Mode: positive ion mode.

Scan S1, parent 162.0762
60.0449 (23) (C2H6NO+);
61.0289 (33) (C2H5O2+);
69.0339 (51) (C4H5O+);
70.0655 (20) (C4H8N+);
73.0288 (32) (C3H5O2+);
74.0604 (50) (C3H8NO+);
84.9599 (21);
85.0285 (42) (C4H5O2+);
90.9477 (16);
96.0444 (30) (C5H6NO+);
98.0601 (26) (C5H8NO+);
99.0442 (28) (C5H7O2+);
116.0707 (71) (C5H10NO2+);
117.0548 (31) (C5H9O3+);
126.0549 (16) (C6H8NO2+);
134.0812 (100) (C5H12NO3+);
144.0656 (73) (C6H10NO3+);
162.0761 (64) (precursor)
Interpretation: The ion is C6H12NO4+. (p = 1.00). It comes off at 0.1 min.

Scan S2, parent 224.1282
58.0657 (13) (C3H8N+);
79.0544 (9) (C6H7+);
81.0337 (15) (C5H5O+);
90.9768 (9);
93.0699 (34) (C7H9+);
119.0858 (9) (C9H11+);
121.0649 (21) (C8H9O+);
137.9643 (9);
149.0233 (10);
152.0473 (16) (C8H8O3+•);
155.9748 (30);
164.0712 (10) (C9H10NO2+);
165.0548 (24) (C9H9O3+);
177.9567 (11);
182.0813 (12) (C9H12NO3+);
182.9621 (9);
200.9724 (29);
224.1285 (100) (precursor)
Interpretation: The ion is C12H18NO3+. (p = 1.00). It comes off at 0.1 min.

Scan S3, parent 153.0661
58.0657 (10);
59.0735 (11);
68.0499 (6) (C4H6N+);
80.0497 (19) (C5H6N+);
81.0338 (10) (C5H5O+);
83.0494 (4);
98.0602 (5) (C5H8NO+);
107.0605 (16) (C6H7N2+);
108.0445 (100) (C6H6NO+);
108.0809 (8);
109.0285 (6) (C6H5O2+);
125.0711 (39) (C6H9N2O+);
126.0551 (68) (C6H8NO2+);
130.0170 (9);
135.0556 (6) (C7H7N2O+);
135.0917 (5);
136.0759 (13);
153.0660 (12) (precursor)
Interpretation: Ion C7H9N2O2+, likely [M+H]+ of C7H8N2O2; structure open. (p = 0.85). It comes off at 0.1 min.

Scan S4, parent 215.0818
80.0497 (62) (C5H6N+);
80.9481 (10);
81.0337 (100) (C5H5O+);
84.9599 (5);
95.0856 (11);
98.0600 (5);
111.0440 (5) (C6H7O2+);
122.0599 (5) (C7H8NO+);
137.0708 (8);
154.0874 (5);
155.0704 (10);
158.9280 (7);
175.0869 (6);
186.0791 (6);
187.0870 (9) (C11H11N2O+);
188.0708 (16) (C11H10NO2+);
189.1025 (7);
215.0818 (60) (precursor)
Interpretation: The ion is C12H11N2O2+. (p = 0.98). It comes off at 0.2 min.

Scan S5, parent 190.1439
67.0546 (58) (C5H7+);
71.0495 (44) (C4H7O+);
81.0338 (100) (C5H5O+);
94.0653 (63);
96.0445 (87);
108.0446 (93);
109.1013 (51) (C8H13+);
116.0707 (51);
118.0863 (41);
122.0604 (42);
144.0658 (41);
155.1070 (63) (C9H15O2+);
162.0764 (79);
163.0867 (44);
164.0706 (44);
172.0970 (65);
173.0711 (73);
173.0811 (52)
Interpretation: The ion is C9H20NO3+. (p = 0.94). It comes off at 0.2 min.

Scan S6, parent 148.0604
84.0445 (100) (C4H6NO+);
85.0479 (5);
102.0550 (29) (C4H8NO2+);
130.0499 (33) (C5H8NO3+);
148.0605 (6) (precursor)
Interpretation: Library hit: glutamic acid; C5H9NO4; [M+H]+; NC(CCC(=O)O)C(=O)O. It comes off at 0.3 min.

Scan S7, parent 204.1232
60.0812 (18) (C3H10N+ protonated trimethylamine);
84.0446 (5);
85.0285 (100) (C4H5O2+ acylcarnitine marker);
86.0319 (5);
97.0285 (3);
126.0550 (4);
138.0550 (4);
144.1020 (4) (C7H14NO2+);
145.0496 (15) (C6H9O4+);
204.1232 (39) (precursor)
Interpretation: Putatively Acetylcarnitine (C9H18NO4, [M]+): CC(=O)OC(CC(=O)O)C[N+](C)(C)C. Belongs to Lipids and lipid-like molecules / Fatty Acyls. It comes off at 0.3 min.

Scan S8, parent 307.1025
61.0289 (47) (C2H5O2+);
69.0339 (15) (C4H5O+);
71.0495 (6) (C4H7O+);
73.0287 (24) (C3H5O2+);
75.0445 (17);
81.0337 (12) (C5H5O+);
83.0493 (6);
85.0286 (100) (C4H5O2+);
91.0391 (74) (C3H7O3+);
97.0285 (79) (C5H5O2+);
99.0441 (14) (C5H7O2+);
109.0286 (10) (C6H5O2+);
127.0390 (59) (C6H7O3+);
129.0546 (6);
145.0497 (49) (C6H9O4+);
151.0391 (8);
163.0603 (17) (C6H11O5+);
199.0600 (8)
Interpretation: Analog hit: Melibiose | OCC1OC(OCC2OC(O)C(O)C(O)C2O)C(O)C(O)C1O | [M+H-H2O]+ | delta -18.0106 | -H2O. That gives C12H19O9+. Treat the relationship as a lead only. It comes off at 0.3 min.

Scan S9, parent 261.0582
60.0813 (1);
85.0286 (6) (C4H5O2+);
86.0965 (2);
104.1071 (22);
105.1105 (5);
106.1112 (3);
106.1142 (1);
169.0108 (2) (C5H6NaO5+);
171.0266 (1);
201.0373 (2) (C6H10NaO6+);
229.0321 (38) (C7H10NaO7+);
230.0358 (2);
243.0477 (5) (C8H12NaO7+);
261.0583 (100) (precursor)
Interpretation: Ion C8H14NaO8+, likely [M+Na]+ of C8H14O8; structure open. (p = 0.98). It comes off at 0.3 min.
Chance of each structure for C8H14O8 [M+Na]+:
  mucic acid dimethyl ester, COC(=O)C(O)C(O)C(O)C(O)C(=O)OC: 8%
  COC1(C(=O)O)OC(CO)C(O)C(O)C1O: 4%
  none of these: 88%

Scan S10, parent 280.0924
85.0285 (4);
86.0966 (15) (C5H12N+);
104.1071 (73) (C5H14NO+ choline);
105.1105 (5);
149.0233 (5);
150.0777 (4);
221.0188 (100) (C5H11NaO6P+);
222.0224 (4);
280.0923 (35) (precursor)
Interpretation: Best structure, with high confidence: Glycero-3-phosphocholine, C[N+](C)(C)CCOP(=O)([O-])OCC(O)CO (C8H20NO6P, [M+Na]+). Class: Glycerophospholipids. (p = 0.97). It comes off at 0.4 min.
Chance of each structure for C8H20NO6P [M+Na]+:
  Glycero-3-phosphocholine, C[N+](C)(C)CCOP(=O)([O-])OCC(O)CO: 97%
  none of these: 3%

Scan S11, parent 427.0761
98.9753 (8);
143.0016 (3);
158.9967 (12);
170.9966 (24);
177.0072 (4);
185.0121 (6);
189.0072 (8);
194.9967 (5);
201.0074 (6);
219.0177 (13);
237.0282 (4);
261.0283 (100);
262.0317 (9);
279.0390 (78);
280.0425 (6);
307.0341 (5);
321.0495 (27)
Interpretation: Unknown. It comes off at 0.4 min.

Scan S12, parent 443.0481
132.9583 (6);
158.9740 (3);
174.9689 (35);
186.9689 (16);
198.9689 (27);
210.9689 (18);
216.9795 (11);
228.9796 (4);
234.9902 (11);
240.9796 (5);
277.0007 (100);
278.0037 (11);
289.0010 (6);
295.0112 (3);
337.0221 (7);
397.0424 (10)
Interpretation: No annotation. It comes off at 0.4 min.

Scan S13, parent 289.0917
50.9263 (5);
55.0428 (5);
57.0340 (6) (C3H5O+);
61.0289 (32) (C2H5O2+);
67.8839 (7);
69.0339 (15) (C4H5O+);
73.0288 (10) (C3H5O2+);
81.0338 (9) (C5H5O+);
85.0286 (100) (C4H5O2+);
91.0390 (23) (C3H7O3+);
97.0285 (87) (C5H5O2+);
99.0443 (12) (C5H7O2+);
109.0286 (16) (C6H5O2+);
127.0392 (47) (C6H7O3+);
129.0547 (25) (C6H9O3+);
145.0496 (21) (C6H9O4+);
229.1405 (6)
Interpretation: The ion is C12H17O8+. (p = 1.00). It comes off at 0.4 min.

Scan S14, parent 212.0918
80.0497 (100) (C5H6N+);
81.0338 (17) (C5H5O+);
81.0700 (22) (C6H9+);
88.0758 (49) (C4H10NO+);
93.0701 (15) (C7H9+);
95.0491 (13) (C6H7O+);
111.0442 (40) (C6H7O2+);
128.9509 (28);
134.0601 (14) (C8H8NO+);
148.0757 (17) (C9H10NO+);
149.0711 (17);
166.0863 (14) (C9H12NO2+);
184.0866 (14);
185.0713 (15);
185.1036 (26);
194.0813 (43) (C10H12NO3+);
195.0763 (25);
212.0918 (51) (precursor)
Interpretation: Best ion formula, uncertain: C10H14NO4+. (p = 0.78). It comes off at 0.4 min.

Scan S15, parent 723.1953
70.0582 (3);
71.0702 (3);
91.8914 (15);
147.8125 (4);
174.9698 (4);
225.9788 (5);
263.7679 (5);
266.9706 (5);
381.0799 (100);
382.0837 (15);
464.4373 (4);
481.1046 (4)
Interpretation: Not annotated. It comes off at 0.4 min.

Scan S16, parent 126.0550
80.0497 (10) (C5H6N+);
81.0337 (9) (C5H5O+);
84.9598 (24);
97.0285 (2);
98.0601 (2);
102.9703 (4);
107.0604 (3);
108.0444 (58) (C6H6NO+);
109.0285 (12) (C6H5O2+);
109.0478 (5);
126.0550 (100) (precursor)
Interpretation: Ion C6H8NO2+, likely [M+H]+ of C6H7NO2; structure open. Class: Phenols. (p = 0.96). It comes off at 0.5 min.
Chance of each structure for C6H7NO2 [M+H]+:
  4-aminobenzene-1,3-diol, Nc1ccc(O)cc1O: 6%
  4-Aminocatechol, Nc1ccc(O)c(O)c1: 6%
  3-aminobenzene-1,2-diol, Nc1cccc(O)c1O: 6%
  2-aminobenzene-1,3-diol, Nc1c(O)cccc1O: 5%
  aminohydroquinone, Nc1cc(O)ccc1O: 4%
  none of these: 73%

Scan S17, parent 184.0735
60.0813 (11) (C3H10N+);
72.9375 (6);
84.9599 (7);
86.0966 (51) (C5H12N+);
102.0914 (4) (C5H12NO+);
113.9638 (39);
114.9565 (4);
116.9721 (3);
117.9798 (5);
124.9999 (35) (C2H6O4P+);
126.0913 (3);
131.9744 (8);
137.0710 (4);
141.9588 (9);
149.0712 (10);
159.9693 (4);
167.0816 (11);
184.0735 (100) (precursor)
Interpretation: The ion is C5H15NO4P+. (p = 1.00). It comes off at 0.5 min.

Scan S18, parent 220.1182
69.0703 (4) (C5H9+);
72.0447 (9) (C3H6NO+);
85.0650 (7) (C5H9O+);
90.0550 (100) (C3H8NO2+);
91.0584 (3);
95.0492 (3) (C6H7O+);
98.0237 (7) (C4H4NO2+);
103.0754 (7) (C5H11O2+);
116.0343 (15) (C4H6NO3+);
124.0758 (12) (C7H10NO+);
142.0864 (6) (C7H12NO2+);
166.0864 (3) (C9H12NO2+);
184.0970 (23) (C9H14NO3+);
202.1075 (33) (C9H16NO4+);
203.1109 (4);
220.1182 (36) (precursor)
Interpretation: Putatively pantothenic acid (C9H17NO5, [M+H]+): CC(C)(CO)C(O)C(=O)NCCC(=O)O. It comes off at 0.5 min.

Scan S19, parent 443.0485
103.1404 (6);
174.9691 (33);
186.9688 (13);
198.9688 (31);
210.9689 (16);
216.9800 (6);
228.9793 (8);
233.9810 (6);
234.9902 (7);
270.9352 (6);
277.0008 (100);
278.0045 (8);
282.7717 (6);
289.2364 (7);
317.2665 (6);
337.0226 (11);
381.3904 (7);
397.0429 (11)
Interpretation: Unknown. It comes off at 0.5 min.

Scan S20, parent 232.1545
60.0813 (11) (C3H10N+);
85.0286 (100) (C4H5O2+);
86.0319 (4);
173.0810 (16) (C8H13O4+);
232.1546 (37) (precursor)
Interpretation: [M+H]+ of CAR 4:0, C11H21NO4; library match, given at the level the spectrum supports. Branching and the place of the chain on the backbone are not determined. It comes off at 0.6 min.

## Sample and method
Organism or sample type: Homo sapiens
Instrument: Q Exactive
Material: human milk
Keywords: Human milk, Breastmilk
Repository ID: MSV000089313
